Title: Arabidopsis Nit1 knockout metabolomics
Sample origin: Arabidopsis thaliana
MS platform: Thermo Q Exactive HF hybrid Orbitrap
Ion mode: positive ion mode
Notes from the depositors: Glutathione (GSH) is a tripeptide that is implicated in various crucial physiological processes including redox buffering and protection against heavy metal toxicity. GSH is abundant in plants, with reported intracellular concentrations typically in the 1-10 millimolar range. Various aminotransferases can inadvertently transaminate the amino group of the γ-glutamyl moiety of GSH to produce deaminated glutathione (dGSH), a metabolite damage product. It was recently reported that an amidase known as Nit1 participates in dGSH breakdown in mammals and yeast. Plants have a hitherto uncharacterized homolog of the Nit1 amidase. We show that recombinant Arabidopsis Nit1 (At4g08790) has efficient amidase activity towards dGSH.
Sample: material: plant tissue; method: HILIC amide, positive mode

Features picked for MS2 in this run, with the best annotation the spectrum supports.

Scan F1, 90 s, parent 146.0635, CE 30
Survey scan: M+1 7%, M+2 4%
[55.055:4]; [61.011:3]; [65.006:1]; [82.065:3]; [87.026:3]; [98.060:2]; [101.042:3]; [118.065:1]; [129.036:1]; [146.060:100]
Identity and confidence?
Not annotated.

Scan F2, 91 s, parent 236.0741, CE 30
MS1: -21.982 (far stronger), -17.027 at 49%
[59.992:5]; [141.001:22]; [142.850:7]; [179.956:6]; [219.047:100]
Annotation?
Ion formula C12H14NO2S+; adduct and structure open.
Annotated peaks: 219.047 = C12H11O2S+; 141.001 = C6H5O2S+

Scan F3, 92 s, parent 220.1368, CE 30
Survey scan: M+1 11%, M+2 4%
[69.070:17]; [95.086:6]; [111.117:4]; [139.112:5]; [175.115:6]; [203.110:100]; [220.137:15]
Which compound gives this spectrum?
Ion formula C10H22NO2S+; adduct and structure open.
Annotated peaks: 220.137 = precursor; 203.110 = C10H19O2S+; 175.115 = C9H19OS+; 139.112 = C9H15O+; 111.117 = C8H15+; 95.086 = C7H11+; 69.070 = C5H9+

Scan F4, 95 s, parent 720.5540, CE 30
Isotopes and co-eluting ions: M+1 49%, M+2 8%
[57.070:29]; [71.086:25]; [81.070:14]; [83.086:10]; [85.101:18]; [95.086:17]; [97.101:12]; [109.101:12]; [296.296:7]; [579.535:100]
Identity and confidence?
Lipid: PE 34:0 (C39H78NO8P, [M+H]+). Sum composition; the individual chains are not resolved.
Annotated peaks: 579.535 = C37H71O4+; 296.296 = C19H38NO+; 109.101 = C8H13+; 97.101 = C7H13+; 95.086 = C7H11+; 85.101 = C6H13+; 83.086 = C6H11+; 81.070 = C6H9+; 71.086 = C5H11+; 57.070 = C4H9+

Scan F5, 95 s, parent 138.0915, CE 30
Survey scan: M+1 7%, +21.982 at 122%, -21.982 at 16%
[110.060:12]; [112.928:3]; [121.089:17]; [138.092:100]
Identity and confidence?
C8H12NO+; most likely C8H11NO as [M+H]+. No structure assigned.
Candidates for C8H11NO [M+H]+, with the chance of each: 7% p-phenetidine, CCOc1ccc(N)cc1; 5% o-phenetidine, CCOc1ccccc1N; 3% 3-ethoxyaniline, CCOc1cccc(N)c1; 85% something else
Annotated peaks: 138.092 = precursor; 121.089 = C8H11N+•; 110.060 = C6H8NO+

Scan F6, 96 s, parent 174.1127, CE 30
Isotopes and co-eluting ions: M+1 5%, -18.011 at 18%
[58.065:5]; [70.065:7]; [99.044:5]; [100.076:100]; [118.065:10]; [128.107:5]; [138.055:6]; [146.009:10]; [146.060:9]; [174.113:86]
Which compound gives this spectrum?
C8H16NO3+; most likely C8H15NO3 as [M+H]+. No structure assigned.
Annotated peaks: 174.113 = precursor; 128.107 = C7H14NO+; 100.076 = C5H10NO+; 99.044 = C5H7O2+; 70.065 = C4H8N+; 58.065 = C3H8N+

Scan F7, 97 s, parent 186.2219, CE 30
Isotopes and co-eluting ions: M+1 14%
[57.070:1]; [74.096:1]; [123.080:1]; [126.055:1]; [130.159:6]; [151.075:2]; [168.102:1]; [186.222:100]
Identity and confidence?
Ion formula C12H28N+; adduct and structure open.
Annotated peaks: 186.222 = precursor; 130.159 = C8H20N+; 74.096 = C4H12N+; 57.070 = C4H9+

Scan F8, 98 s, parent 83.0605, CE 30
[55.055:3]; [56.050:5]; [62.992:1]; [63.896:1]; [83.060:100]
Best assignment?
C4H7N2+; most likely C4H6N2 as [M+H]+. No structure assigned.
Candidates for C4H6N2 [M+H]+, with the chance of each: 34% Fomepizole, Cc1cn[nH]c1; 5% 4-methylimidazole, Cc1cnc[nH]1; 5% 1-Methylimidazole, Cn1ccnc1; 56% something else
Annotated peaks: 83.060 = precursor; 56.050 = C3H6N+

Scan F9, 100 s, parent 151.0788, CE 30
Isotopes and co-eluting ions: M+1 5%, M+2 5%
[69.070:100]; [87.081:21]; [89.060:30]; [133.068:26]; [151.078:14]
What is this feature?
C6H15O2S+; most likely C6H14O2S as [M+H]+. No structure assigned.
Candidates for C6H14O2S [M+H]+, with the chance of each: 19% 5-methylsulfinylpentan-1-ol, CS(=O)CCCCCO; 7% 2-methyl-4-methylsulfinylbutan-2-ol, CS(=O)CCC(C)(C)O; 3% CC(O)CCC[S+](C)[O-] (in silico); 3% CCCC(O)C[S+](C)[O-] (in silico); 68% something else
Annotated peaks: 151.078 = precursor; 133.068 = C6H13OS+; 89.060 = C4H9O2+; 87.081 = C5H11O+; 69.070 = C5H9+

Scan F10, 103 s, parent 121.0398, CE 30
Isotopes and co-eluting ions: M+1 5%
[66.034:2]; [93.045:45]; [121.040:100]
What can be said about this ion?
Ion formula C6H5N2O+; adduct and structure open.
Candidates for C6H4N2O [M+H]+, with the chance of each: 4% 2-formylpyrrole-1-carbonitrile, N#Cn1cccc1C=O; 4% pyrrolo[1,2-a]imidazol-5-one, O=C1C=Cc2nccn21; 4% 5-formyl-1H-pyrrole-2-carbonitrile, N#Cc1ccc(C=O)[nH]1; 88% something else
Annotated peaks: 121.040 = precursor; 93.045 = C5H5N2+; 66.034 = C4H4N+

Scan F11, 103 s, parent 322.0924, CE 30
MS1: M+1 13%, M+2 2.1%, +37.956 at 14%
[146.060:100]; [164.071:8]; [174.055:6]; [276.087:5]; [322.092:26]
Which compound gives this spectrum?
Ion formula C15H16NO7+; adduct and structure open.
Candidates, with the chance of each: 8% O=C1OC2C(O)COC2(O)C1(O)Cc1c[nH]c2cccc(O)c12 as [M+H]+ (in silico); 3% O=C(OC1=C(CO)N=C2C=CC=CC21)C1OC(O)(CO)C(O)C1O as [M+H-H2O]+; 89% something else
Annotated peaks: 322.092 = precursor; 276.087 = C14H14NO5+; 174.055 = C10H8NO2+; 164.071 = C9H10NO2+; 146.060 = C9H8NO+

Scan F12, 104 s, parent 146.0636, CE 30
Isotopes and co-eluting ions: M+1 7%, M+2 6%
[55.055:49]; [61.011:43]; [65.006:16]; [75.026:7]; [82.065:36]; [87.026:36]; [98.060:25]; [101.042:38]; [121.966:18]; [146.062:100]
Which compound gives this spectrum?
Unknown.

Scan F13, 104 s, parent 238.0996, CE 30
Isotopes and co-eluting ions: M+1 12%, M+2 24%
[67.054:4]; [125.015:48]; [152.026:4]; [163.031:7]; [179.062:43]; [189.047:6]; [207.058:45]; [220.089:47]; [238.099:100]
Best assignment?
[M+H]+, C13H16ClNO, CNC1(c2ccccc2Cl)CCCCC1=O, Ketamine [level 2] Isomers are not excluded.
Annotated peaks: 238.099 = precursor; 220.089 = C13H15ClN+; 207.058 = C12H12ClO+; 189.047 = C12H10Cl+; 179.062 = C11H12Cl+; 163.031 = C10H8Cl+; 152.026 = C8H7ClN+; 125.015 = C7H6Cl+ chlorobenzyl; 67.054 = C5H7+

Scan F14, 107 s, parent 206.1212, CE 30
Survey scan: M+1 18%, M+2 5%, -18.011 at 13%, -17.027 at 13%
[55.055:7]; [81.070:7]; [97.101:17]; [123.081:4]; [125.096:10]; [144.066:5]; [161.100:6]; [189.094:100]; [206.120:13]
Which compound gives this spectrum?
Ion formula C9H20NO2S+; adduct and structure open.
Annotated peaks: 206.120 = precursor; 189.094 = C9H17O2S+; 161.100 = C8H17OS+; 125.096 = C8H13O+; 123.081 = C8H11O+; 97.101 = C7H13+; 81.070 = C6H9+; 55.055 = C4H7+

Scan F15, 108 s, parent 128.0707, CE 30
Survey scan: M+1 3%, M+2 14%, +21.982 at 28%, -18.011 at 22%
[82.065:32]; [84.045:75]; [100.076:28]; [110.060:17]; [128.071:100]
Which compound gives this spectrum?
Ion formula C6H10NO2+; adduct and structure open.
Candidates, with the chance of each: 18% 4-amino-5-oxohexanoic acid, CC(=O)C(N)CCC(=O)O as [M+H-H2O]+; 8% Allysine, NC(CCCC=O)C(=O)O as [M+H-H2O]+; 4% 5-acetylpyrrolidin-2-one, CC(=O)C1CCC(=O)N1 as [M+H]+; 3% 5-oxo-norleucine, CC(=O)CCC(N)C(=O)O as [M+H-H2O]+; 67% something else
Annotated peaks: 128.071 = precursor; 110.060 = C6H8NO+; 100.076 = C5H10NO+; 84.045 = C4H6NO+; 82.065 = C5H8N+

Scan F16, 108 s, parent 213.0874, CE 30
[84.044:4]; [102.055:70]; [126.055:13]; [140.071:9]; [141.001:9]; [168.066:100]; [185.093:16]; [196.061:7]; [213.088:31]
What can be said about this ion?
No confident match or formula.

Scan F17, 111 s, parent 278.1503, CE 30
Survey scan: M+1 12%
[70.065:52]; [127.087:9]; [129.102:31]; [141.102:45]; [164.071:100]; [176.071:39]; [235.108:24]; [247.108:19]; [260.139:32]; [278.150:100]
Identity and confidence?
C14H20N3O3+; most likely C14H19N3O3 as [M+H]+. No structure assigned.
Annotated peaks: 278.150 = precursor; 260.139 = C14H18N3O2+; 247.108 = C13H15N2O3+; 235.108 = C12H15N2O3+; 176.071 = C10H10NO2+; 164.071 = C9H10NO2+; 141.102 = C7H13N2O+; 129.102 = C6H13N2O+; 127.087 = C6H11N2O+; 70.065 = C4H8N+

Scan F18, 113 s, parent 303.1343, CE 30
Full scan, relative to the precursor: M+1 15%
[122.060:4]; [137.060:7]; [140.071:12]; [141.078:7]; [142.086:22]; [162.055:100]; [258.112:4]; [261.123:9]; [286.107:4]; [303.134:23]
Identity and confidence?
C16H19N2O4+; most likely C16H18N2O4 as [M+H]+. No structure assigned.
Annotated peaks: 303.134 = precursor; 286.107 = C16H16NO4+; 261.123 = C14H17N2O3+; 162.055 = C9H8NO2+; 142.086 = C7H12NO2+; 140.071 = C7H10NO2+; 137.060 = C8H9O2+; 122.060 = C7H8NO+

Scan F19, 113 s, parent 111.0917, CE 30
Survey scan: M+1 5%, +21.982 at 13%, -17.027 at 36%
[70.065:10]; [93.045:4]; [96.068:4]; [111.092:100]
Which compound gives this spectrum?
Ion formula C6H11N2+; adduct and structure open.
Annotated peaks: 111.092 = precursor; 70.065 = C4H8N+

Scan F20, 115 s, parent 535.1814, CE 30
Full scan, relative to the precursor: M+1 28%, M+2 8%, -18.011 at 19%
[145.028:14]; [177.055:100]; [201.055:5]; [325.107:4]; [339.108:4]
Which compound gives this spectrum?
Ion formula C26H31O12+; adduct and structure open.
Annotated peaks: 339.108 = C16H19O8+; 325.107 = C19H17O5+; 201.055 = C12H9O3+; 177.055 = C10H9O3+; 145.028 = C9H5O2+

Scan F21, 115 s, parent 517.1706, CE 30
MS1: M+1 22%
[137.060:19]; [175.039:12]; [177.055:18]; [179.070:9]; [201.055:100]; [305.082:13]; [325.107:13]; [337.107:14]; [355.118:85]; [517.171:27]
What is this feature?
Ion formula C26H29O11+; adduct and structure open.
Annotated peaks: 517.171 = precursor; 355.118 = C20H19O6+; 337.107 = C20H17O5+; 325.107 = C19H17O5+; 305.082 = C19H13O4+; 201.055 = C12H9O3+; 179.070 = C10H11O3+; 177.055 = C10H9O3+; 175.039 = C10H7O3+; 137.060 = C8H9O2+

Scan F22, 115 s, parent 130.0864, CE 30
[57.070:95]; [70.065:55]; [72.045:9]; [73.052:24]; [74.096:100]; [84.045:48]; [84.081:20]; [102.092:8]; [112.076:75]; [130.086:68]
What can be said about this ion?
Ion formula C6H12NO2+; adduct and structure open.
Annotated peaks: 130.086 = precursor; 112.076 = C6H10NO+; 102.092 = C5H12NO+; 84.081 = C5H10N+; 84.045 = C4H6NO+; 74.096 = C4H12N+; 72.045 = C3H6NO+; 70.065 = C4H8N+; 57.070 = C4H9+

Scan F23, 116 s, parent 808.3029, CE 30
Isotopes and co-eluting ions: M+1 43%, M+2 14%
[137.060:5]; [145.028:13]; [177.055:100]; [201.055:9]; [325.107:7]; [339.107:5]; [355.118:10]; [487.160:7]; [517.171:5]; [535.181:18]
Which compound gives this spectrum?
C38H50NO18+; most likely C38H46O18 as [M+NH4]+. No structure assigned.
Annotated peaks: 535.181 = C26H31O12+; 517.171 = C26H29O11+; 487.160 = C25H27O10+; 355.118 = C20H19O6+; 339.107 = C16H19O8+; 325.107 = C19H17O5+; 201.055 = C12H9O3+; 177.055 = C10H9O3+; 145.028 = C9H5O2+; 137.060 = C8H9O2+

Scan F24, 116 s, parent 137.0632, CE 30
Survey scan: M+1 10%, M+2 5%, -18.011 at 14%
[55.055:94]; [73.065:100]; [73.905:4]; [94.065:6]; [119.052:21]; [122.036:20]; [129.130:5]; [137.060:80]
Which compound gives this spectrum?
No annotation.

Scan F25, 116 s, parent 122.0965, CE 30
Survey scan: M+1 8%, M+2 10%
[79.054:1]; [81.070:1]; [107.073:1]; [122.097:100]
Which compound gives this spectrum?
Ion formula C8H12N+; adduct and structure open.
Annotated peaks: 122.097 = precursor; 107.073 = C7H9N+•; 81.070 = C6H9+; 79.054 = C6H7+

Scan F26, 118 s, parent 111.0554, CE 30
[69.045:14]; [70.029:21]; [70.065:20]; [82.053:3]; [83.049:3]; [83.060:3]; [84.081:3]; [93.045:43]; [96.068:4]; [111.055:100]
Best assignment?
Ion formula C5H7N2O+; adduct and structure open.
Annotated peaks: 111.055 = precursor; 93.045 = C5H5N2+; 83.060 = C4H7N2+; 70.029 = C3H4NO+; 69.045 = C3H5N2+

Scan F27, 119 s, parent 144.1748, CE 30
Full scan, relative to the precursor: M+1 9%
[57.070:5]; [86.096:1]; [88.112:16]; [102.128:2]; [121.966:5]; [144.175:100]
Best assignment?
Ion formula C9H22N+; adduct and structure open. Likely class: Organonitrogen compounds.
Annotated peaks: 144.175 = precursor; 102.128 = C6H16N+; 88.112 = C5H14N+; 86.096 = C5H12N+; 57.070 = C4H9+

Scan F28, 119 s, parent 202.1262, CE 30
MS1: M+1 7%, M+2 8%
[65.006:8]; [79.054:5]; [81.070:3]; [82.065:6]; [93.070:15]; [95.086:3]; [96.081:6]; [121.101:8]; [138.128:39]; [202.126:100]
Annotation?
Formula C10H19NOS, ion [M+H]+. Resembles 9-methanesulfinylnonanenitrile (C(CC#N)CCCCCCS(C)=O) but not peak for peak; possibly an isomer.
Annotated peaks: 202.126 = precursor; 138.128 = C9H16N+; 121.101 = C9H13+; 96.081 = C6H10N+; 95.086 = C7H11+; 93.070 = C7H9+; 82.065 = C5H8N+; 81.070 = C6H9+; 79.054 = C6H7+

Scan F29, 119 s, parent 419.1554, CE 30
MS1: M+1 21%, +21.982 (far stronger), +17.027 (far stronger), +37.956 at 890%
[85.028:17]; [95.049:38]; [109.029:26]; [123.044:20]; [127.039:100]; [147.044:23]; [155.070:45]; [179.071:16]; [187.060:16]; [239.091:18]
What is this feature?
C18H27O11+; most likely C18H26O11 as [M+H]+. No structure assigned.
Annotated peaks: 239.091 = C12H15O5+; 187.060 = C8H11O5+; 179.071 = C10H11O3+; 155.070 = C8H11O3+; 147.044 = C9H7O2+; 127.039 = C6H7O3+; 123.044 = C7H7O2+; 109.029 = C6H5O2+; 95.049 = C6H7O+; 85.028 = C4H5O2+

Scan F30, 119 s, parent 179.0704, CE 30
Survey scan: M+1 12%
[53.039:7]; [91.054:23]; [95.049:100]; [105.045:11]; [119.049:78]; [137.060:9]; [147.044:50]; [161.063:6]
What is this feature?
Ion formula C10H11O3+; adduct and structure open.
Annotated peaks: 147.044 = C9H7O2+; 137.060 = C8H9O2+; 119.049 = C8H7O+; 95.049 = C6H7O+; 91.054 = C7H7+; 53.039 = C4H5+

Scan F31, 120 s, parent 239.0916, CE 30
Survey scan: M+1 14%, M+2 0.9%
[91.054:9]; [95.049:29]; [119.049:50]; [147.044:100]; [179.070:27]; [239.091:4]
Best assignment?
Ion formula C12H15O5+; adduct and structure open.
Annotated peaks: 239.091 = precursor; 179.070 = C10H11O3+; 147.044 = C9H7O2+; 119.049 = C8H7O+; 95.049 = C6H7O+; 91.054 = C7H7+

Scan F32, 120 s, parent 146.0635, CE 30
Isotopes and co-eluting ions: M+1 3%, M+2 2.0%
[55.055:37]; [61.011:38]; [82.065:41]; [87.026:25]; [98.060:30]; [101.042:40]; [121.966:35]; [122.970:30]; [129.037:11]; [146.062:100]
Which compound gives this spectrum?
Unassigned.

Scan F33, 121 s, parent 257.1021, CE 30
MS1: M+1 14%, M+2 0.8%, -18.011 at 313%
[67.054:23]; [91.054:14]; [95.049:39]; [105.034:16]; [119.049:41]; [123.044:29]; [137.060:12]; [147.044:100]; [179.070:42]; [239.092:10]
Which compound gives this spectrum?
C12H17O6+; most likely C12H16O6 as [M+H]+. No structure assigned.
Annotated peaks: 239.092 = C12H15O5+; 179.070 = C10H11O3+; 147.044 = C9H7O2+; 137.060 = C8H9O2+; 123.044 = C7H7O2+; 119.049 = C8H7O+; 105.034 = C7H5O+; 95.049 = C6H7O+; 91.054 = C7H7+; 67.054 = C5H7+

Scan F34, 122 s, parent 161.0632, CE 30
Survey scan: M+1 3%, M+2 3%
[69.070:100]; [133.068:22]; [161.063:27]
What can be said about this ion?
Tentative composition C7H13O2S+.
Annotated peaks: 161.063 = precursor; 133.068 = C6H13OS+; 69.070 = C5H9+

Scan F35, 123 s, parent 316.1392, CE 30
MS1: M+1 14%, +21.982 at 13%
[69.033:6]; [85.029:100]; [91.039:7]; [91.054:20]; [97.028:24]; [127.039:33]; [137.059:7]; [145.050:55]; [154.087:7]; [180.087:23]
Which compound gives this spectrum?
Ion formula C14H22NO7+; adduct and structure open.
Annotated peaks: 180.087 = C6H14NO5+; 154.087 = C8H12NO2+; 145.050 = C6H9O4+; 137.059 = C8H9O2+; 127.039 = C6H7O3+; 97.028 = C5H5O2+; 91.054 = C7H7+; 91.039 = C3H7O3+; 85.029 = C4H5O2+; 69.033 = C4H5O+

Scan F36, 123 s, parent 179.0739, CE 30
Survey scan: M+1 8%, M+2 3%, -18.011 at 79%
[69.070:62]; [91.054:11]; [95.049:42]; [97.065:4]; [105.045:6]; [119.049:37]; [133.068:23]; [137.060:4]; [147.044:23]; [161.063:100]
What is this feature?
Ion formula C7H15O3S+; adduct and structure open.
Annotated peaks: 161.063 = C7H13O2S+; 133.068 = C6H13OS+; 97.065 = C6H9O+; 95.049 = C6H7O+; 91.054 = C7H7+; 69.070 = C5H9+

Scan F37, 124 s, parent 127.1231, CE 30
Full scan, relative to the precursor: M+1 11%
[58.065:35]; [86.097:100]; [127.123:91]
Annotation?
Ion formula C7H15N2+; adduct and structure open.
Annotated peaks: 127.123 = precursor; 86.097 = C5H12N+; 58.065 = C3H8N+

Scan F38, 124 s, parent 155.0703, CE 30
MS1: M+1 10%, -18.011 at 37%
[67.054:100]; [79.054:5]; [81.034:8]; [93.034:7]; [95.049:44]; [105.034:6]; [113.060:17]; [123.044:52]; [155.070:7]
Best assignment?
Level 3: related to the [M+H-H2O]+ ion of Vanylglycol, COc1cc(C(O)CO)ccc1O, with -C (-12.0000 Da). That gives C8H11O3+. Treat the relationship as a lead only.
Annotated peaks: 155.070 = precursor; 123.044 = C7H7O2+; 113.060 = C6H9O2+; 95.049 = C6H7O+; 93.034 = C6H5O+; 81.034 = C5H5O+; 79.054 = C6H7+; 67.054 = C5H7+
